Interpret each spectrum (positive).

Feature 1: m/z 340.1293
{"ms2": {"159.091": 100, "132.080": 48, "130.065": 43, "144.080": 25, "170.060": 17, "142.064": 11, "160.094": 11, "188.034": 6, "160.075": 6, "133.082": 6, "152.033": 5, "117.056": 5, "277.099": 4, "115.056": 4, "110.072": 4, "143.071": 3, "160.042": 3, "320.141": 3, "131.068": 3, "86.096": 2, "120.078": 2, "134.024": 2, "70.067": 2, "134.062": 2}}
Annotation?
Likely formula C18H17N3O4 ([M+H]+, ion C18H18N3O4+). Class: Carboxylic acids and derivatives. tR 3.2 min.
Annotated peaks: 130.065 = C9H8N+; 132.080 = C9H10N+; 142.064 = C10H8N+; 144.080 = C10H10N+; 152.033 = C7H6NO3+; 159.091 = C10H11N2+; 160.075 = C10H10NO+; 170.060 = C11H8NO+; 188.034 = C10H6NO3+
Chance of each structure for C18H17N3O4 [M+H]+: NC(Cc1c[nH]c2ccccc12)C(=O)Nc1ccc(O)c(C(=O)O)c1 (in silico) 22%; not listed 78%

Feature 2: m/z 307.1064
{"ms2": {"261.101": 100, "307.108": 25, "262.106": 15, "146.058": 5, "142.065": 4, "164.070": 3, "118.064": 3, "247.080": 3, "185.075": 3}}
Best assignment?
Likely formula C18H14N2O3 ([M+H]+, ion C18H15N2O3+). tR 3.4 min.
Annotated peaks: 142.065 = C10H8N+; 261.101 = C17H13N2O+; 307.108 = C18H15N2O3+ precursor

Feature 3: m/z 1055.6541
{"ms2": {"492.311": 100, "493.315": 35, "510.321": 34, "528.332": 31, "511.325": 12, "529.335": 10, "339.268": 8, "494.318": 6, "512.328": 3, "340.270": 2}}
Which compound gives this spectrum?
The ion is C62H91N2O12+. tR 6.2 min.
Annotated peaks: 492.311 = C34H40N2O+•

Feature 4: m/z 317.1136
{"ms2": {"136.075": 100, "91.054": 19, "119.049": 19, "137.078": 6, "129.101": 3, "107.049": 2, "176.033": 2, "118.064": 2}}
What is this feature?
Likely formula C16H16N2O5 ([M+H]+, ion C16H17N2O5+). tR 2.3 min.
Annotated peaks: 91.054 = C7H7+; 119.049 = C8H7O+; 136.075 = C8H10NO+
Chance of each structure for C16H16N2O5 [M+H]+: NC(Cc1ccc(O)cc1)C(=O)Nc1ccc(O)c(C(=O)O)c1 (in silico) 20%; not listed 80%

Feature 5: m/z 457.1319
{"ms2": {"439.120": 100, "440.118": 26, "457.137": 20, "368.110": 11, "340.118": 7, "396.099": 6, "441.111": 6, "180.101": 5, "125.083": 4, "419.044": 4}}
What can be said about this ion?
Level 4: C20H15F3N8O2 | [M+H]+. tR 4.1 min.
Annotated peaks: 180.101 = C10H14NO2+; 340.118 = C17H15FN5O2+; 368.110 = C19H13F3N5+; 396.099 = C18H12F2N7O2+; 439.120 = C20H14F3N8O+; 457.137 = C20H16F3N8O2+ precursor

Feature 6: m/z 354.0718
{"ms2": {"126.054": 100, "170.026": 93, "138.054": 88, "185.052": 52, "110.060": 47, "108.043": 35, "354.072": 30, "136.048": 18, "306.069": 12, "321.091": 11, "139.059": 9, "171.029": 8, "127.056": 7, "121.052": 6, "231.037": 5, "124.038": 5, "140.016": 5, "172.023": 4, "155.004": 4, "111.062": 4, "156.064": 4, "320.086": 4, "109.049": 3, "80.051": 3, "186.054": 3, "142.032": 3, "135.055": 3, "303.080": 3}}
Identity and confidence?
C15H13F2N3O3S, [M+H]+: 4'-O-Demethyl pantoprazole sulfide or an isomer (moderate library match). COc1c(CSc2nc3ccc(OC(F)F)cc3[nH]2)[nH]ccc1=O. tR 3.8 min.
Annotated peaks: 80.051 = C2H7FNO+; 108.043 = C6H6NO+; 110.060 = C6H8NO+; 124.038 = C6H6NO2+; 126.054 = C6H8NO2+; 135.055 = C7H7N2O+; 138.054 = C7H8NO2+; 140.016 = C6H6NOS+; 185.052 = C8H7F2N2O+; 321.091 = C15H13F2N3O3+•; 354.072 = C15H14F2N3O3S+ precursor

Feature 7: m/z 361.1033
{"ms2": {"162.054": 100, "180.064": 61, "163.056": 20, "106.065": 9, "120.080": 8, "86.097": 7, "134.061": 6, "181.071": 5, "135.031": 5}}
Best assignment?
Likely formula C17H16N2O7 ([M+H]+, ion C17H17N2O7+). tR 3.4 min.
Annotated peaks: 106.065 = C7H8N+; 120.080 = C8H10N+; 162.054 = C9H8NO2+; 180.064 = C9H10NO3+

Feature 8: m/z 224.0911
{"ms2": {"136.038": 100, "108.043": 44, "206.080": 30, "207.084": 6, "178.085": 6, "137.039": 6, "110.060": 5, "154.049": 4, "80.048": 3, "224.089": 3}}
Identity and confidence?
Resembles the [M+H]+ spectrum of N-Acetyl Mesalazine (CC(=O)Nc1ccc(O)c(C(=O)O)c1, m/z 196.0604); the precursor differs by +C2H4. Ion C11H14NO4+, neutral C11H13NO4. The scaffold is a hypothesis. tR 3.3 min.
Annotated peaks: 108.043 = C6H6NO+; 136.038 = C7H6NO2+; 154.049 = C7H8NO3+; 178.085 = C10H12NO2+; 206.080 = C11H12NO3+; 224.089 = C11H14NO4+ precursor

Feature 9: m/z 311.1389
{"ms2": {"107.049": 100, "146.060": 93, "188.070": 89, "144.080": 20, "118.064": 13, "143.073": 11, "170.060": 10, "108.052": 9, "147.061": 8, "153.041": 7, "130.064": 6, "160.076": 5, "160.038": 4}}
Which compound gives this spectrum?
Likely formula C18H18N2O3 ([M+H]+, ion C18H19N2O3+). tR 3.4 min.
Annotated peaks: 107.049 = C7H7O+; 118.064 = C8H8N+; 130.064 = C9H8N+; 143.073 = C10H9N+•; 144.080 = C10H10N+; 146.060 = C9H8NO+; 160.038 = C9H6NO2+; 188.070 = C11H10NO2+
Chance of each structure for C18H18N2O3 [M+H]+: O=C(O)C(Cc1c[nH]c2ccccc12)NCc1ccc(O)cc1 30%; not listed 70%

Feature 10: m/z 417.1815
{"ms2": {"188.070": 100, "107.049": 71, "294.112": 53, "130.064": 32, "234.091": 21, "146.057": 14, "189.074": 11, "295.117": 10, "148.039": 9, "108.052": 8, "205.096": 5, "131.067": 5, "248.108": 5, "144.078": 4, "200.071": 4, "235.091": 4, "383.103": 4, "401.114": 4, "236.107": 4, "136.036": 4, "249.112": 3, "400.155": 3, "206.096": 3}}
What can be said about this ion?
Likely formula C25H24N2O4 ([M+H]+, ion C25H25N2O4+). tR 3.8 min.
Annotated peaks: 107.049 = C7H7O+; 130.064 = C9H8N+; 148.039 = C8H6NO2+; 188.070 = C11H10NO2+; 205.096 = C11H13N2O2+; 234.091 = C16H12NO+; 236.107 = C16H14NO+; 294.112 = C18H16NO3+

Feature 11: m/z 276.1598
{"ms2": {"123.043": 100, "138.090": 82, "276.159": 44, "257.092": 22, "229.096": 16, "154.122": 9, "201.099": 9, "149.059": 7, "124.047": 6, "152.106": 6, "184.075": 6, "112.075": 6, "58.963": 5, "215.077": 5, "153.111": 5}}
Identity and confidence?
Likely formula C16H21NO3 ([M+H]+, ion C16H22NO3+). tR 4.2 min.
Annotated peaks: 112.075 = C6H10NO+; 123.043 = C7H7O2+; 138.090 = C8H12NO+; 149.059 = C9H9O2+; 152.106 = C9H14NO+; 154.122 = C9H16NO+; 276.159 = C16H22NO3+ precursor
Chance of each structure for C16H21NO3 [M+H]+: O=C(C=CCCc1ccc(O)c(O)c1)N1CCCCC1 (in silico) 19%; not listed 81%

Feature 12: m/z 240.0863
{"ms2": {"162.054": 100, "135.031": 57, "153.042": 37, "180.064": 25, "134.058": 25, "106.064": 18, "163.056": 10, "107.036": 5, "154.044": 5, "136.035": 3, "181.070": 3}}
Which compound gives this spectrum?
Likely formula C11H13NO5 ([M+H]+, ion C11H14NO5+). tR 3.0 min.
Annotated peaks: 106.064 = C7H8N+; 134.058 = C8H8NO+; 135.031 = C7H5NO2+•; 153.042 = C7H7NO3+•; 162.054 = C9H8NO2+; 180.064 = C9H10NO3+

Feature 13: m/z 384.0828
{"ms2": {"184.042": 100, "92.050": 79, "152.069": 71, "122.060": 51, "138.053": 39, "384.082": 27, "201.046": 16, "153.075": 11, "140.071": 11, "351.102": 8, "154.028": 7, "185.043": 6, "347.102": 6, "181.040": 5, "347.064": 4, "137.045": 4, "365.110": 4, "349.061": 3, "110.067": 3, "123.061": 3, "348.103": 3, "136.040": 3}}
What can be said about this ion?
Likely formula C16H15F2N3O4S ([M+H]+, ion C16H16F2N3O4S+). Class: Benzimidazoles. tR 3.4 min.
Annotated peaks: 138.053 = C7H8NO2+; 140.071 = C4H11FNO3+; 152.069 = C8H10NO2+; 384.082 = C16H16F2N3O4S+ precursor
Chance of each structure for C16H15F2N3O4S [M+H]+: COc1ccnc(CSn2cnc3c2CCC2=C3OC(F)(F)O2)c1OC 16%; COc1ccnc(CSc2nc3cc(OC(F)F)c(O)cc3[nH]2)c1OC (in silico) 9%; Pantoprazole, COc1ccnc(CS(=O)c2nc3cc(OC(F)F)ccc3[nH]2)c1OC 4%; not listed 71%

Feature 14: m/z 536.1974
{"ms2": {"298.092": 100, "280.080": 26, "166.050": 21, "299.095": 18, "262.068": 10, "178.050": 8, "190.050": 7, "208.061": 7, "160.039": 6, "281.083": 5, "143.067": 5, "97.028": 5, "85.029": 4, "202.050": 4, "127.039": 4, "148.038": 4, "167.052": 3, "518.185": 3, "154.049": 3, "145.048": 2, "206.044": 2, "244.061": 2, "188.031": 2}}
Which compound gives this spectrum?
Best formula C22H24F3N9O4 as [M+H]+; not identified further. tR 0.6 min.
Annotated peaks: 85.029 = C4H5O2+; 166.050 = C5H9FNO4+; 202.050 = C8H9FNO4+

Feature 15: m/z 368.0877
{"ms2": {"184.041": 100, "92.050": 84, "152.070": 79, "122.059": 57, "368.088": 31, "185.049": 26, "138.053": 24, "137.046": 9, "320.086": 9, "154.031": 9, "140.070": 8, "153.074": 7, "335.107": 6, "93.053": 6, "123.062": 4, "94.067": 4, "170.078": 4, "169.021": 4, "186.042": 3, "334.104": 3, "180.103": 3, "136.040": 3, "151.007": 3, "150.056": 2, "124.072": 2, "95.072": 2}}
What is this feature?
Pantoprazole sulfide, C16H15F2N3O3S, [M+H]+, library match (level 2). SMILES COc1ccnc(CSc2nc3cc(OC(F)F)ccc3[nH]2)c1OC. tR 4.0 min.
Annotated peaks: 94.067 = C3H9FNO+; 122.059 = C7H8NO+; 138.053 = C7H8NO2+; 150.056 = C5H9FNO3+; 152.070 = C8H10NO2+; 154.031 = C7H8NOS+; 169.021 = C7H6FN2S+; 184.041 = C8H10NO2S+; 185.049 = C11H6FN2+; 368.088 = C16H16F2N3O3S+ precursor

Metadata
Sample origin: Homo sapiens
Acquired on: impact
Clinical group: Crohn's disease
Treatment: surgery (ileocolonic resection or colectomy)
Material: feces
Data set: SEED Grants - IBD Fecal
Tags: GNPS, IBD, Fecal, Metabolomics
